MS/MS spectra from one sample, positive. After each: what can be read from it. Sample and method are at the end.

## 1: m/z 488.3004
110.0959 (32%) <C7H12N+>
150.1271 (3%) <C10H16N+>
227.1429 (1%)
244.1688 (2%)
414.2987 (24%) <C26H40NO3+ (loss of C2H2O3)>
442.2900 (1%)
452.2794 (2%)
460.3044 (3%) <C27H42NO5+ (loss of CO)>
470.2289 (2%)
470.2885 (59%) <C28H40NO5+ (loss of H2O)>
480.0024 (1%)
488.2974 (100%) <C28H42NO6+ (precursor)>
Composition C28H42NO6+; not identified further. It comes off at 7.0 min.

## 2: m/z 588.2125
122.0960 (3%)
136.1116 (21%) <C9H14N+>
178.1223 (3%)
196.1328 (100%) <C11H18NO2+>
569.3580 (6%)
570.3630 (5%)
588.2194 (4%)
Formula only (level 4): ion C22H38NO17+; adduct uncertain. It comes off at 7.0 min.

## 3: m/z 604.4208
128.0702 (11%) <C6H10NO2+>
131.0858 (2%)
486.3173 (3%)
504.3300 (11%) <C29H46NO6+>
536.3755 (2%)
554.3825 (12%) <C34H52NO5+ (loss of CH6O2)>
572.2811 (3%)
572.3929 (100%) <C34H54NO6+ (loss of CH4O)>
604.4226 (29%) <C35H58NO7+ (precursor)>
Composition C35H58NO7+; not identified further. It comes off at 7.8 min.

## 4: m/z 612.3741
96.0438 (11%) <C5H6NO+>
121.1009 (11%) <C9H13+>
155.0698 (11%) <C8H11O3+>
165.0907 (21%) <C10H13O2+>
218.1013 (12%) <C9H16NO5+>
258.1327 (10%) <C12H20NO5+>
286.1641 (60%) <C14H24NO5+>
300.1792 (23%) <C15H26NO5+>
374.1791 (16%) <C17H28NO8+>
382.2565 (12%) <C21H36NO5+>
520.3627 (36%) <C30H50NO6+ (loss of C2H4O4)>
576.3510 (29%) <C32H50NO8+ (loss of 2 H2O)>
594.3619 (100%) <C32H52NO9+ (loss of H2O)>
612.3762 (49%) <C32H54NO10+ (precursor)>
Ion formula probably C32H54NO10+. It comes off at 7.8 min.

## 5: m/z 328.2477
95.0850 (3%)
123.0799 (5%) <C8H11O+>
135.1164 (5%) <C10H15+>
140.1065 (29%) <C8H14NO+>
141.0905 (7%)
141.1101 (3%)
153.1270 (3%)
158.1171 (100%) <C8H16NO2+>
159.1205 (11%)
176.1276 (85%) <C8H18NO3+>
177.1311 (9%)
310.2369 (15%) <C18H32NO3+ (loss of H2O)>
311.2410 (4%)
328.2475 (30%) <C18H34NO4+ (precursor)>
[M+H]+ of C18H33NO4; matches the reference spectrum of CC(C)CC1NC(=O)CCCCCCCC(C)OC(=O)CC1O. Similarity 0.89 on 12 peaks. It comes off at 8.0 min.

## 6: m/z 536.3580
86.0960 (2%)
104.1064 (72%) <C5H14NO+>
132.1013 (26%) <C6H14NO2+>
178.1066 (7%) <C7H16NO4+>
536.3562 (100%) <C30H50NO7+ (precursor)>
Formula C30H49NO7 ([M+H]+), rings plus double bonds: 7. No structure assigned. It comes off at 8.7 min.

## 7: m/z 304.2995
58.0648 (1%) <C3H8N+>
91.0538 (7%) <C7H7+>
92.0571 (1%)
212.2369 (12%) <C14H30N+ (loss of C7H8)>
213.2402 (2%)
304.2993 (100%) <C21H38N+ (precursor)>
Benzododecinium, CCCCCCCCCCCC[N+](C)(C)Cc1ccccc1 or a close isomer (C21H38N, [M]+). Likely class: Benzene and substituted derivatives. It comes off at 8.9 min.
Possible structures for C21H38N [M]+ (probability): Benzododecinium, CCCCCCCCCCCC[N+](C)(C)Cc1ccccc1 (93%) | other (7%)

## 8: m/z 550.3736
104.1064 (3%) <C5H14NO+>
119.0852 (1%) <C9H11+>
131.0851 (1%) <C10H11+>
192.1225 (5%) <C8H18NO4+>
248.1485 (1%) <C11H22NO5+>
359.2570 (1%) <C23H35O3+>
387.2536 (1%)
550.3721 (100%) <C31H52NO7+ (precursor)>
Level 4: C31H52NO7+. It comes off at 9.0 min.

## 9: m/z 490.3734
86.0959 (1%)
104.1064 (36%) <C5H14NO+>
132.1014 (11%) <C6H14NO2+>
178.1070 (4%) <C7H16NO4+>
252.1443 (1%)
479.9974 (1%)
490.3723 (100%) <C26H52NO7+ (precursor)>
Composition C26H52NO7+; not identified further. It comes off at 9.2 min.

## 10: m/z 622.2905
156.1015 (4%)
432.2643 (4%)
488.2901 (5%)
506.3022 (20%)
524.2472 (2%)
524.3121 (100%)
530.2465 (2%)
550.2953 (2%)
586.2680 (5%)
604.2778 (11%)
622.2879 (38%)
Unknown. It comes off at 9.3 min.

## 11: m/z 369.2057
133.1006 (9%) <C10H13+>
145.1005 (7%) <C11H13+>
149.0591 (11%) <C9H9O2+>
199.1112 (13%) <C14H15O+>
227.1060 (7%) <C15H15O2+>
249.1110 (10%) <C14H17O4+>
269.1530 (15%) <C18H21O2+>
277.1570 (8%) <C20H21O+ (loss of C3H8O3)>
295.1700 (10%)
309.1855 (9%)
327.0769 (11%)
337.1795 (16%) <C22H25O3+ (loss of CH4O)>
351.1972 (7%)
369.2051 (100%) <C23H29O4+ (precursor)>
Composition C23H29O4+; not identified further. It comes off at 10.1 min.

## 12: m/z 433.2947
83.0486 (17%) <C5H7O+>
95.0851 (9%) <C7H11+>
107.0851 (9%) <C8H11+>
109.1008 (9%) <C8H13+>
119.0849 (9%) <C9H11+>
121.1006 (8%) <C9H13+>
125.0592 (12%) <C7H9O2+>
133.1007 (10%) <C10H13+>
135.1162 (11%) <C10H15+>
143.0698 (100%) <C7H11O3+>
159.1162 (9%) <C12H15+>
161.1315 (9%) <C12H17+>
175.1477 (9%) <C13H19+>
199.1473 (7%) <C15H19+>
Composition C26H41O5+; not identified further. It comes off at 10.3 min.

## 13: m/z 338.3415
83.0850 (22%) <C6H11+>
95.0850 (16%) <C7H11+>
97.1006 (29%) <C7H13+>
109.1006 (16%) <C8H13+>
111.1162 (18%) <C8H15+>
114.0907 (16%) <C6H12NO+>
121.1006 (13%) <C9H13+>
128.1065 (15%) <C7H14NO+>
135.1163 (19%) <C10H15+>
149.1319 (18%) <C11H17+>
163.1473 (12%) <C12H19+>
303.3036 (48%) <C22H39+ (loss of H2O + NH3)>
321.3140 (41%) <C22H41O+ (loss of NH3)>
338.3405 (100%) <C22H44NO+ (precursor)>
Likely formula C22H43NO ([M+H]+, ion C22H44NO+). Likely class: Fatty Acyls. It comes off at 10.9 min.

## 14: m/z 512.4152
57.0696 (10%) <C4H9+>
71.0851 (17%) <C5H11+>
73.0644 (5%) <C4H9O+>
85.1007 (19%) <C6H13+>
89.0592 (100%) <C4H9O2+>
97.1006 (5%) <C7H13+>
99.1163 (4%) <C7H15+>
107.0698 (12%) <C4H11O3+>
117.0904 (6%) <C6H13O2+>
130.0858 (9%)
133.0854 (86%) <C6H13O3+>
177.1116 (23%) <C8H17O4+>
257.2469 (5%) <C16H33O2+>
327.1996 (6%) <C14H31O8+>
Composition C26H58NO8+; not identified further. Likely class: Organooxygen compounds. It comes off at 11.3 min.

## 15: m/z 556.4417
57.0695 (10%) <C4H9+>
71.0851 (17%) <C5H11+>
73.0644 (6%) <C4H9O+>
85.1007 (18%) <C6H13+>
87.0435 (5%) <C4H7O2+>
89.0592 (100%) <C4H9O2+>
97.1009 (4%) <C7H13+>
99.1162 (4%)
107.0698 (11%) <C4H11O3+>
117.0903 (8%) <C6H13O2+>
130.0858 (9%)
133.0854 (91%) <C6H13O3+>
177.1116 (27%) <C8H17O4+>
257.2471 (4%) <C16H33O2+>
Composition C28H62NO9+; not identified further. Likely class: Organooxygen compounds. It comes off at 11.4 min.

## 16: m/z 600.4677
57.0695 (10%) <C4H9+>
71.0851 (19%) <C5H11+>
73.0644 (7%) <C4H9O+>
85.1008 (19%) <C6H13+>
87.0436 (7%) <C4H7O2+>
89.0592 (100%) <C4H9O2+>
97.1007 (4%) <C7H13+>
99.1164 (3%)
107.0698 (12%) <C4H11O3+>
111.1163 (4%)
117.0906 (9%) <C6H13O2+>
130.0857 (9%)
133.0855 (84%) <C6H13O3+>
177.1116 (24%) <C8H17O4+>
Composition C30H66NO10+; not identified further. Likely class: Organooxygen compounds. It comes off at 11.4 min.

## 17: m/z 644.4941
57.0695 (10%) <C4H9+>
71.0851 (17%) <C5H11+>
73.0643 (6%) <C4H9O+>
85.1007 (18%) <C6H13+>
87.0436 (8%) <C4H7O2+>
89.0592 (100%) <C4H9O2+>
97.1004 (4%)
99.1161 (3%)
107.0698 (9%) <C4H11O3+>
113.1317 (3%)
117.0905 (9%) <C6H13O2+>
130.0857 (10%)
133.0854 (79%) <C6H13O3+>
177.1115 (21%) <C8H17O4+>
Likely formula C32H66O11 ([M+NH4]+, ion C32H70NO11+). Likely class: Organooxygen compounds. It comes off at 11.5 min.
Possible structures for C32H66O11 [M+NH4]+ (probability): CCCCCCCCCCCCOCCOCCOCCOCCOCCOCCOCCOCCOCCOCCO (53%) | other (47%)

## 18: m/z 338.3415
83.0850 (23%) <C6H11+>
95.0850 (16%) <C7H11+>
97.1006 (31%) <C7H13+>
100.0752 (12%) <C5H10NO+>
109.1006 (16%) <C8H13+>
111.1163 (22%) <C8H15+>
114.0908 (20%) <C6H12NO+>
128.1065 (15%) <C7H14NO+>
135.1163 (19%) <C10H15+>
149.1320 (17%) <C11H17+>
163.1476 (13%) <C12H19+>
303.3038 (40%) <C22H39+ (loss of H2O + NH3)>
321.3142 (36%) <C22H41O+ (loss of NH3)>
338.3408 (100%) <C22H44NO+ (precursor)>
Likely formula C22H43NO ([M+H]+, ion C22H44NO+). Likely class: Fatty Acyls. It comes off at 11.6 min.

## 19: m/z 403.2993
83.0847 (5%) <C6H11+>
85.1005 (5%) <C6H13+>
95.0847 (5%) <C7H11+>
97.1006 (6%) <C7H13+>
137.1319 (7%) <C10H17+>
171.0797 (7%) <C12H11O+>
221.0959 (8%) <C16H13O+>
239.1420 (13%) <C17H19O+>
263.1422 (14%) <C19H19O+>
265.1580 (9%) <C19H21O+>
266.1664 (4%) <C19H22O+•>
291.1716 (6%)
319.2039 (6%) <C23H27O+ (loss of C6H12)>
403.2981 (100%) <C29H39O+ (precursor)>
The ion is best explained as C29H39O+. It comes off at 11.7 min.

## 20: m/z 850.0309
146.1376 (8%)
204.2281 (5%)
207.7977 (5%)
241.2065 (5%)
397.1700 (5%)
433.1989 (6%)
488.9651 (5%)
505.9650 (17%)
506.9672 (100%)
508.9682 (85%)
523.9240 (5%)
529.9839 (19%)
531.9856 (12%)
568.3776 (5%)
No annotation. It comes off at 12.0 min.

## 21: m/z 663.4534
55.0295 (5%)
439.2018 (18%) <C26H32O4P+>
495.2642 (100%) <C30H40O4P+>
496.2672 (4%)
551.3265 (41%) <C34H48O4P+>
607.3894 (6%) <C38H56O4P+ (loss of C4H8)>
C42H63O4P, seen as [M+H]+. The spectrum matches Tris(2,4-di-tert-butylphenyl)phosphate, CC(C)(C)c1ccc(OP(=O)(Oc2ccc(C(C)(C)C)cc2C(C)(C)C)Oc2ccc(C(C)(C)C)cc2C(C)(C)C)c(C(C)(C)C)c1 (MSI level 2). Class: Organic phosphoric acids and derivatives. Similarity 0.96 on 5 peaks. It comes off at 12.0 min.

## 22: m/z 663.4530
55.0294 (5%)
439.2020 (16%) <C26H32O4P+>
495.2036 (2%)
495.2640 (100%) <C30H40O4P+>
551.3260 (43%) <C34H48O4P+>
607.3903 (5%) <C38H56O4P+ (loss of C4H8)>
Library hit: Tris(2,4-di-tert-butylphenyl)phosphate; C42H63O4P; [M+H]+; CC(C)(C)c1ccc(OP(=O)(Oc2ccc(C(C)(C)C)cc2C(C)(C)C)Oc2ccc(C(C)(C)C)cc2C(C)(C)C)c(C(C)(C)C)c1. (Organic acids and derivatives / Organic phosphoric acids and derivatives). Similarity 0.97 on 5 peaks. It comes off at 12.3 min.

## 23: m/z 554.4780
83.0850 (4%) <C6H11+>
90.0544 (100%) <C3H8NO2+>
109.1002 (4%) <C8H13+>
121.1003 (5%) <C9H13+>
123.1159 (4%) <C9H15+>
135.1161 (6%) <C10H15+>
149.1319 (8%) <C11H17+>
205.1939 (6%) <C15H25+>
223.2042 (5%) <C15H27O+>
252.2328 (11%)
280.2248 (5%)
312.2520 (56%) <C18H34NO3+>
326.2695 (5%)
330.2622 (14%) <C18H36NO4+>
Likely formula C33H63NO5 ([M+H]+, ion C33H64NO5+). Likely class: Carboxylic acids and derivatives. It comes off at 13.7 min.
Possible structures for C33H63NO5 [M+H]+ (probability): COC(=O)CNC(=O)CC(CCCCCCCCCC(C)C)OC(=O)CCCCCCCCCCCC(C)C (in silico) (21%) | other (79%)

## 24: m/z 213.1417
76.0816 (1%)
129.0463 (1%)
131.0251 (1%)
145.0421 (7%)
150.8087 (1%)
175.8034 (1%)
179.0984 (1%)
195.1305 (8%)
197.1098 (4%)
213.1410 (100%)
No confident match or formula. It comes off at 13.7 min.

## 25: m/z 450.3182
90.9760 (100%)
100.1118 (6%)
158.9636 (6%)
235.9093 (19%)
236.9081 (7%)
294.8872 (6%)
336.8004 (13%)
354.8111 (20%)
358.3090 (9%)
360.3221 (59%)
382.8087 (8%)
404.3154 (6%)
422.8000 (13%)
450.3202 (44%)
No confident match or formula. It comes off at 13.9 min.

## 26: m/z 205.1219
145.0999 (8%) <C11H13+ (loss of C2H4O2)>
147.0803 (4%) <C10H11O+ (loss of C3H6O)>
149.0958 (4%) <C10H13O+ (loss of C3H4O)>
159.0797 (8%) <C11H11O+ (loss of C2H6O)>
159.1162 (11%) <C12H15+ (loss of CH2O2)>
161.0961 (6%) <C11H13O+ (loss of C2H4O)>
163.0753 (6%) <C10H11O2+ (loss of C3H6)>
163.1113 (10%) <C11H15O+ (loss of C2H2O)>
177.0539 (5%)
177.0902 (8%) <C11H13O2+ (loss of C2H4)>
177.1273 (6%) <C12H17O+ (loss of CO)>
187.0743 (8%)
187.1111 (11%) <C13H15O+ (loss of H2O)>
205.1222 (100%) <C13H17O2+ (precursor)>
Composition C13H17O2+; not identified further. It comes off at 15.0 min.

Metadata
Source given for the study: environmental samples
Acquired on: LTQ Orbitrap Elite
Preparation in this study: Seawater dissolved organic matter extracted by PPL solid-phase extraction; DDA LC-MS/MS in positive mode on an LTQ Orbitrap Elite.
Sample metadata: extract: PPL solid-phase extraction; method: positive mode DDA LC-MS/MS, LTQ Orbitrap Elite; setting: coastal pier, diel sampling; material: seawater dissolved organic matter
Project: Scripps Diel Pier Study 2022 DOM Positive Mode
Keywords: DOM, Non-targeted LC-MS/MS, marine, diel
